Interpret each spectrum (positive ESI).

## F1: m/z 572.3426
217.158,100 (C15H21O+)
83.050,58 (C5H7O+)
145.101,50 (C11H13+)
105.070,48 (C8H9+)
133.101,39 (C10H13+)
199.148,34 (C15H19+)
189.164,33 (C14H21+)
157.101,33 (C12H13+)
131.086,32 (C10H11+)
159.117,25 (C12H15+)
119.086,24 (C9H11+)
99.044,23 (C5H7O2+)
91.055,22 (C7H7+)
55.055,21 (C4H7+)
161.096,20 (C11H13O+)
143.085,19 (C11H11+)
117.070,17 (C9H9+)
147.117,16 (C11H15+)
93.070,14 (C7H9+)
142.078,14 (C11H10+•)
107.086,14 (C8H11+)
95.086,13 (C7H11+)
173.132,12 (C13H17+)
129.070,11 (C10H9+)
69.071,10 (C5H9+)
81.071,10 (C6H9+)
79.055,8 (C6H7+)
143.070,8 (C7H11O3+)
128.062,7
175.112,6 (C12H15O+)
175.148,6 (C13H19+)
171.117,6 (C13H15+)
71.050,5 (C4H7O+)
101.060,5 (C5H9O2+)
69.897,5
235.168,5
Interpretation: Likely formula C29H46O10 ([M+NH4]+, ion C29H50NO10+). Confidence 0.99. CE 27.5.

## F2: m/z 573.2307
573.230,100 (C28H38NaO11+ precursor)
365.084,2 (C15H18NaO9+)
81.070,1 (C6H9+)
529.263,1
85.029,1 (C4H5O2+)
95.086,1 (C7H11+)
Interpretation: Ion formula C28H38NaO11+; adduct and structure open. Confidence 0.98. CE 27.5.
Possible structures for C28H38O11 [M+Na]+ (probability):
- CC(C=CC1(O)C(C)CC(=O)CC1(C)C)OC1OC(COC(=O)C=Cc2ccc(O)c(O)c2)C(O)C(O)C1O 14%
- CC(C=CC1C2(C)COC1(C)CC(O)C2)OC1OC(CO)C(O)C(OC(=O)C=Cc2ccc(O)cc2O)C1O (in silico) 7%
- none of these 79%

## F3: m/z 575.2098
575.210,100 (C27H36NaO12+ precursor)
513.209,17 (C26H34NaO9+ (loss of CH2O3))
316.128,12 (C16H21NaO5+•)
189.052,9 (C9H10NaO3+)
378.129,7 (C17H23NaO8+•)
301.105,3 (C15H18NaO5+)
363.107,3 (C18H19O8+)
216.077,2 (C11H13NaO3+•)
317.136,1 (C16H22NaO5+)
514.211,1
203.068,1 (C10H12NaO3+)
557.195,1
377.119,1
234.086,1
431.170,1 (C23H27O8+)
139.038,1
140.044,1
190.060,1
276.097,1
369.361,1
531.970,1
61.042,1
132.861,1
287.022,1 (C5H12NaO12+)
63.024,1 (C5H3+)
100.874,1
Interpretation: Likely formula C27H36O12 ([M+Na]+, ion C27H36NaO12+). Confidence 0.98. CE 27.5.

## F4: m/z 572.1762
153.055,100 (C8H9O3+)
191.034,57 (C10H7O4+)
371.076,36 (C19H15O8+)
357.097,18 (C19H17O7+)
196.073,16 (C10H12O4+•)
163.039,14 (C9H7O3+)
181.049,11 (C9H9O4+)
195.066,10 (C10H11O4+)
523.123,9 (C27H23O11+ (loss of CH7NO))
243.026,8
221.044,7 (C11H9O5+)
173.024,6
137.024,5 (C7H5O3+)
107.049,5 (C7H7O+)
311.056,5 (C17H11O6+)
138.031,4
79.055,4
189.051,3
325.068,3
91.055,3
209.043,3
283.060,2
403.093,2
85.029,2
123.044,2
154.058,2
206.021,2
151.888,2
334.710,2
319.685,2
Interpretation: Likely formula C28H26O12 ([M+NH4]+, ion C28H30NO12+). Confidence 0.96. CE 27.5.

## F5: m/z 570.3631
201.164,100 (C15H21+)
145.101,70 (C11H13+)
83.050,27 (C5H7O+)
159.117,27 (C12H15+)
105.070,23 (C8H9+)
117.070,16 (C9H9+)
149.060,15 (C9H9O2+)
119.086,14 (C9H11+)
131.086,14 (C10H11+)
91.055,13 (C7H7+)
161.132,13 (C12H17+)
341.102,12
93.070,12 (C7H9+)
256.263,11
81.071,11 (C6H9+)
107.086,11 (C8H11+)
95.086,10 (C7H11+)
219.174,9 (C15H23O+)
55.055,7 (C4H7+)
133.101,7 (C10H13+)
69.071,6 (C5H9+)
79.055,6 (C6H7+)
130.078,6
70.066,5
183.102,5 (C10H15O3+)
109.102,5 (C8H13+)
173.133,5 (C13H17+)
67.055,5 (C5H7+)
88.076,5
105.034,5 (C7H5O+)
85.065,4 (C5H9O+)
102.092,4
121.102,4
300.289,4
143.070,3
57.071,3
Interpretation: Likely formula C30H48O9 ([M+NH4]+, ion C30H52NO9+). Confidence 0.98. CE 27.5.

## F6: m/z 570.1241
179.034,100 (C9H7O4+)
133.028,39 (C8H5O2+)
239.070,22 (C15H11O3+)
283.060,16 (C16H11O5+)
355.117,14 (C20H19O6+)
95.050,13 (C6H7O+)
151.039,11 (C8H7O3+)
107.049,10 (C7H7O+)
265.049,10 (C16H9O4+)
137.060,9 (C8H9O2+)
257.081,9 (C15H13O4+)
105.034,8 (C7H5O+)
197.060,8 (C13H9O2+)
123.044,8 (C7H7O2+)
237.055,7 (C15H9O3+)
165.070,7 (C13H9+)
311.054,7 (C17H11O6+)
211.075,7 (C14H11O2+)
255.065,7 (C15H11O4+)
161.023,6 (C9H5O3+)
201.054,6 (C12H9O3+)
193.065,5 (C14H9O+)
267.065,5 (C16H11O4+)
221.060,5 (C15H9O2+)
301.072,5 (C16H13O6+)
131.049,5 (C9H7O+)
67.055,5 (C5H7+)
249.076,4 (C13H13O5+)
70.066,4
169.065,4 (C12H9O+)
300.064,4
256.072,4
209.060,4
109.029,3
139.039,3
147.044,3
Interpretation: Likely formula C27H20O13 ([M+NH4]+, ion C27H24NO13+). Confidence 0.92. CE 27.5.

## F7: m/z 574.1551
181.049,100 (C9H9O4+)
223.075,72 (C15H11O2+)
139.039,68 (C7H7O3+)
251.070,44 (C16H11O3+)
341.065,40
111.044,31 (C6H7O2+)
135.044,29 (C8H7O2+)
295.059,28
249.055,26 (C16H9O3+)
137.023,25 (C7H5O3+)
269.081,23 (C16H13O4+)
279.065,22 (C17H11O4+)
239.070,22 (C15H11O3+)
241.086,22 (C15H13O3+)
163.039,21 (C9H7O3+)
267.065,20 (C16H11O4+)
205.065,19 (C15H9O+)
187.039,18 (C11H7O3+)
233.060,17 (C16H9O2+)
297.075,14
313.070,13 (C17H13O6+)
221.060,12 (C15H9O2+)
93.034,12 (C6H5O+)
195.081,11 (C14H11O+)
285.075,11 (C16H13O5+)
143.049,9
211.075,9
277.050,9 (C17H9O4+)
131.049,8 (C9H7O+)
167.085,8
253.050,8 (C15H9O4+)
197.060,8 (C13H9O2+)
107.049,8 (C7H7O+)
323.055,8
213.091,7 (C14H13O2+)
165.070,7
Interpretation: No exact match. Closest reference: a known compound, O=C(O)C=Cc1ccc(O)c2c1C(C(=O)OC(Cc1ccc(O)c(O)c1)C(=O)O)C(c1ccc(O)c(O)c1)O2 ([M+NH4]+ 556.1450), shifted by +18.0106 (+H2O). 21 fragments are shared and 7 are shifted. That gives C27H28NO13+. Treat the relationship as a lead only. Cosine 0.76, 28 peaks. CE 27.5.

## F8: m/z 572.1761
153.055,100 (C8H9O3+)
357.097,54 (C19H17O7+)
196.073,49 (C10H12O4+•)
181.050,40 (C9H9O4+)
191.034,39 (C10H7O4+)
371.076,27 (C19H15O8+)
163.039,21 (C9H7O3+)
221.045,12 (C11H9O5+)
243.026,12
195.065,11 (C10H11O4+)
145.028,8 (C9H5O2+)
173.024,7
189.052,7
528.263,6
167.071,6 (C9H11O3+)
138.031,6
89.893,5
107.049,5 (C7H7O+)
81.071,5 (C6H9+)
79.055,5 (C6H7+)
302.068,5
115.050,5
171.118,5
120.922,4
246.940,4
417.724,4
Interpretation: Likely formula C28H26O12 ([M+NH4]+, ion C28H30NO12+). Confidence 0.96. CE 27.5.

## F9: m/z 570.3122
287.221,100 (C16H31O4+)
81.070,59 (C6H9+)
95.086,58 (C7H11+)
269.211,52 (C16H29O3+)
67.055,38 (C5H7+)
109.102,33 (C8H13+)
121.101,29 (C9H13+)
93.070,25 (C7H9+)
251.201,24 (C16H27O2+)
191.179,21 (C14H23+)
163.039,21 (C9H7O3+)
135.117,20 (C10H15+)
85.029,19 (C4H5O2+)
133.101,19 (C10H13+)
107.086,19 (C8H11+)
209.190,18 (C14H25O+)
79.055,16 (C6H7+)
83.086,15 (C6H11+)
233.190,14 (C16H25O+)
215.179,14
69.071,14 (C5H9+)
123.117,13 (C9H15+)
127.039,12 (C6H7O3+)
91.055,11 (C7H7+)
147.044,11 (C9H7O2+)
55.055,11 (C4H7+)
81.034,11 (C5H5O+)
71.050,10 (C4H7O+)
305.231,10
109.029,10 (C6H5O2+)
139.039,10 (C7H7O3+)
69.034,9 (C4H5O+)
87.008,9 (C3H3O3+)
99.081,9 (C6H11O+)
97.029,9 (C5H5O2+)
105.070,9 (C8H9+)
Interpretation: Likely formula C25H44O13 ([M+NH4]+, ion C25H48NO13+). Confidence 0.99. CE 27.5.

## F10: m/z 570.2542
219.101,100 (C13H15O3+)
361.164,64 (C20H25O6+)
189.091,52 (C12H13O2+)
167.070,32 (C9H11O3+)
181.086,25 (C10H13O3+)
174.068,20 (C11H10O2+•)
177.055,18 (C10H9O3+)
129.070,15 (C10H9+)
343.153,15 (C20H23O5+)
157.065,11 (C11H9O+)
201.091,11 (C13H13O2+)
131.086,10 (C10H11+)
145.028,10 (C9H5O2+)
153.055,9 (C8H9O3+)
85.029,9 (C4H5O2+)
161.060,9 (C10H9O2+)
285.113,8 (C17H17O4+)
141.069,7 (C11H9+)
317.138,7 (C18H21O5+)
69.080,7
137.060,7 (C8H9O2+)
175.075,7 (C11H11O2+)
107.049,6 (C7H7O+)
91.055,6 (C7H7+)
159.080,6 (C11H11O+)
163.039,6 (C9H7O3+)
163.075,5 (C10H11O2+)
257.117,5 (C16H17O3+)
207.101,5 (C12H15O3+)
151.075,5 (C9H11O2+)
225.090,4 (C15H13O2+)
117.034,4 (C8H5O+)
169.065,4 (C12H9O+)
315.123,4 (C18H19O5+)
79.055,4
70.066,4
Interpretation: Likely formula C27H36O12 ([M+NH4]+, ion C27H40NO12+). Confidence 0.92. CE 27.5.

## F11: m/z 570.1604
293.081,100 (C18H13O4+)
311.091,81 (C18H15O5+)
355.081,79 (C19H15O7+)
250.062,61 (C16H10O3+•)
187.039,52 (C11H7O3+)
278.057,46 (C17H10O4+•)
139.039,41 (C7H7O3+)
309.075,40 (C18H13O5+)
265.085,40
237.091,30 (C16H13O2+)
163.039,24 (C9H7O3+)
111.044,22 (C6H7O2+)
181.050,22 (C9H9O4+)
233.060,21 (C16H9O2+)
263.070,19 (C17H11O3+)
135.044,19 (C8H7O2+)
205.064,19 (C15H9O+)
249.055,16 (C16H9O3+)
327.087,16 (C18H15O6+)
131.049,14 (C9H7O+)
267.065,14 (C16H11O4+)
151.039,13 (C8H7O3+)
283.096,11 (C17H15O4+)
222.067,10
177.054,10 (C10H9O3+)
231.028,9
221.060,9 (C15H9O2+)
277.049,9 (C17H9O4+)
281.080,8
107.049,8 (C7H7O+)
251.070,8 (C16H11O3+)
294.052,7
103.055,6
179.034,6
337.070,6 (C19H13O6+)
266.057,5
Interpretation: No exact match. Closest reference: Lithospermic acid, O=C(C=Cc1ccc(O)c2c1C(C(=O)O)C(c1ccc(O)c(O)c1)O2)OC(Cc1ccc(O)c(O)c1)C(=O)O ([M+NH4]+ 556.1450), shifted by +14.0157 (+CH2). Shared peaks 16, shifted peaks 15. Formula C28H24O12, [M+NH4]+. Suggests one more CH2 (methylated form or homolog). The formula is firmer than the structure. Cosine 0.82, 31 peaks. CE 27.5.

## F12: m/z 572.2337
181.049,100 (C9H9O4+)
140.047,6
343.102,6 (C15H19O9+)
199.060,5 (C9H11O5+)
171.065,4 (C8H11O4+)
81.034,4
325.092,4
153.055,3
65.039,3
95.050,3
85.029,2
155.070,2
Interpretation: Likely formula C26H34O13 ([M+NH4]+, ion C26H38NO13+). Likely class: Tannins. Confidence 0.93. CE 27.5.
Possible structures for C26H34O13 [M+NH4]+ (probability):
- COc1cc(C(=O)OCC2OC(Oc3c(OC)cc(CCCO)cc3OC)C(O)C(O)C2O)cc(OC)c1O (in silico) 8%
- COc1cc(C(=O)OCC2OC(Oc3c(OC)cc(CC(C)O)cc3OC)C(O)C(O)C2O)cc(OC)c1O (in silico) 3%
- none of these 89%

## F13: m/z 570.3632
201.164,100 (C15H21+)
145.101,69 (C11H13+)
159.117,28 (C12H15+)
83.050,24 (C5H7O+)
105.070,24 (C8H9+)
117.070,17 (C9H9+)
131.086,17 (C10H11+)
119.086,15 (C9H11+)
161.133,14 (C12H17+)
107.086,11 (C8H11+)
55.055,11 (C4H7+)
91.055,10 (C7H7+)
93.070,9 (C7H9+)
81.070,9 (C6H9+)
133.101,8 (C10H13+)
570.357,8
219.173,8
183.101,7 (C10H15O3+)
121.101,7 (C9H13+)
95.086,6 (C7H11+)
173.132,6 (C13H17+)
79.055,6 (C6H7+)
109.102,5 (C8H13+)
69.071,5 (C5H9+)
67.055,5 (C5H7+)
130.078,4
85.065,4
143.070,3
202.167,3
135.117,3
129.070,2
70.943,2
143.086,2
149.061,2
115.054,2
157.102,2
Interpretation: Likely formula C30H48O9 ([M+NH4]+, ion C30H52NO9+). Confidence 0.98. CE 27.5.

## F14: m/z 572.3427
217.159,100 (C15H21O+)
83.050,70 (C5H7O+)
105.070,54 (C8H9+)
145.101,52 (C11H13+)
133.101,48 (C10H13+)
199.148,44 (C15H19+)
131.086,41 (C10H11+)
157.101,37 (C12H13+)
189.164,37 (C14H21+)
119.086,33 (C9H11+)
91.055,30 (C7H7+)
143.085,30 (C11H11+)
159.117,28 (C12H15+)
55.055,28 (C4H7+)
161.096,27 (C11H13O+)
99.045,22 (C5H7O2+)
117.070,21 (C9H9+)
93.070,19 (C7H9+)
147.117,19 (C11H15+)
129.070,18 (C10H9+)
142.078,14 (C11H10+•)
107.086,14 (C8H11+)
173.132,14 (C13H17+)
95.086,12 (C7H11+)
81.070,12 (C6H9+)
69.071,12 (C5H9+)
101.060,10 (C5H9O2+)
128.062,9
79.055,9 (C6H7+)
143.070,9 (C7H11O3+)
175.112,8 (C12H15O+)
135.117,8 (C10H15+)
183.102,8 (C10H15O3+)
175.148,7 (C13H19+)
235.169,7 (C15H23O2+)
121.101,7 (C9H13+)
Interpretation: Likely formula C29H46O10 ([M+NH4]+, ion C29H50NO10+). Confidence 0.99. CE 27.5.

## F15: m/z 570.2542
219.101,100 (C13H15O3+)
361.164,64 (C20H25O6+)
189.091,52 (C12H13O2+)
167.070,32 (C9H11O3+)
181.086,25 (C10H13O3+)
174.068,20 (C11H10O2+•)
177.055,18 (C10H9O3+)
129.070,15 (C10H9+)
343.153,15 (C20H23O5+)
157.065,11 (C11H9O+)
201.091,11 (C13H13O2+)
131.086,10 (C10H11+)
145.028,10 (C9H5O2+)
153.055,9 (C8H9O3+)
85.029,9 (C4H5O2+)
161.060,9 (C10H9O2+)
285.113,8 (C17H17O4+)
141.069,7 (C11H9+)
317.138,7 (C18H21O5+)
69.080,7
137.060,7 (C8H9O2+)
175.075,7 (C11H11O2+)
107.049,6 (C7H7O+)
91.055,6 (C7H7+)
159.080,6 (C11H11O+)
163.039,6 (C9H7O3+)
163.075,5 (C10H11O2+)
257.117,5 (C16H17O3+)
207.101,5 (C12H15O3+)
151.075,5 (C9H11O2+)
225.090,4 (C15H13O2+)
117.034,4 (C8H5O+)
169.065,4 (C12H9O+)
315.123,4 (C18H19O5+)
79.055,4
70.066,4
Interpretation: Likely formula C27H36O12 ([M+NH4]+, ion C27H40NO12+). Confidence 0.92. CE 27.5.

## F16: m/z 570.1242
179.034,100 (C9H7O4+)
311.055,72 (C17H11O6+)
133.028,45 (C8H5O2+)
283.060,36 (C16H11O5+)
239.070,21 (C15H11O3+)
165.070,18 (C13H9+)
237.055,14 (C15H9O3+)
255.065,14 (C15H11O4+)
95.050,13 (C6H7O+)
107.050,12 (C7H7O+)
211.075,12 (C14H11O2+)
105.034,11 (C7H5O+)
265.049,11 (C16H9O4+)
193.065,10 (C14H9O+)
151.039,10 (C8H7O3+)
175.039,9 (C10H7O3+)
221.060,9 (C15H9O2+)
267.065,9 (C16H11O4+)
123.044,9 (C7H7O2+)
197.060,9 (C13H9O2+)
209.060,9 (C14H9O2+)
285.076,8 (C16H13O5+)
169.065,7 (C12H9O+)
181.065,7 (C13H9O+)
295.060,7 (C17H11O5+)
257.081,7 (C15H13O4+)
153.070,6 (C12H9+)
183.080,6 (C13H11O+)
161.023,6 (C9H5O3+)
357.061,6 (C18H13O8+)
199.075,6 (C13H11O2+)
67.055,5 (C5H7+)
313.068,5
68.998,5 (C3HO2+)
329.066,5 (C17H13O7+)
227.070,4 (C14H11O3+)
Interpretation: Likely formula C27H20O13 ([M+NH4]+, ion C27H24NO13+). Confidence 0.93. CE 27.5.

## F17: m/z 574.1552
181.049,100 (C9H9O4+)
139.039,54 (C7H7O3+)
223.075,38 (C15H11O2+)
295.060,30 (C17H11O5+)
175.039,28 (C10H7O3+)
111.044,25 (C6H7O2+)
251.070,23 (C16H11O3+)
135.044,23 (C8H7O2+)
313.070,22 (C17H13O6+)
163.039,21 (C9H7O3+)
341.066,19 (C18H13O7+)
241.086,18 (C15H13O3+)
239.070,17 (C15H11O3+)
269.080,16 (C16H13O4+)
267.065,16 (C16H11O4+)
285.075,16 (C16H13O5+)
249.055,15 (C16H9O3+)
195.081,14 (C14H11O+)
279.065,11 (C17H11O4+)
205.065,11 (C15H9O+)
221.060,10 (C15H9O2+)
197.060,10 (C13H9O2+)
93.034,10 (C6H5O+)
187.039,10 (C11H7O3+)
137.023,9 (C7H5O3+)
233.060,9 (C16H9O2+)
199.076,8 (C13H11O2+)
297.075,8 (C17H13O5+)
211.075,8 (C14H11O2+)
147.044,7 (C9H7O2+)
277.049,6 (C17H9O4+)
167.085,6 (C13H11+)
323.056,6 (C18H11O6+)
131.049,6 (C9H7O+)
137.060,6 (C8H9O2+)
107.049,6 (C7H7O+)
Interpretation: Ion formula C27H28NO13+; adduct and structure open. Confidence 1.00. CE 27.5.

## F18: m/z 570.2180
177.055,100 (C10H9O3+)
181.049,80 (C9H9O4+)
163.039,79 (C9H7O3+)
145.028,63 (C9H5O2+)
153.054,35 (C8H9O3+)
135.044,24 (C8H7O2+)
117.034,21 (C8H5O+)
167.070,16 (C9H11O3+)
164.043,16
89.039,14 (C7H5+)
295.059,12
358.092,10
376.101,9
137.060,8 (C8H9O2+)
81.034,8 (C5H5O+)
193.086,8 (C11H13O3+)
149.059,7 (C9H9O2+)
100.113,7
321.096,7
133.065,7 (C9H9O+)
85.029,7 (C4H5O2+)
111.044,7 (C6H7O2+)
79.055,7 (C6H7+)
139.039,7 (C7H7O3+)
161.059,7
70.066,7
325.090,6
107.049,6 (C7H7O+)
133.028,6 (C8H5O2+)
105.070,6 (C8H9+)
136.047,6
137.023,6 (C7H5O3+)
176.035,6 (C9H6NO3+)
65.039,5 (C5H5+)
312.058,5
339.107,5 (C16H19O8+)
Interpretation: Likely formula C26H32O13 ([M+NH4]+, ion C26H36NO13+). Confidence 0.95. CE 27.5.
Possible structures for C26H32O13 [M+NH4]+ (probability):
- CC(=O)C1(C)CC(O)C2(O)C=COC(OC3OC(COC(=O)C=Cc4ccc(O)c(O)c4)C(O)C(O)C3O)C12 6%
- COc1cc(C=CC(=O)OCC2OC(OC3OC=C(C(=O)O)C4CC(O)C(C)C34)C(O)C(O)C2O)ccc1O 5%
- none of these 89%
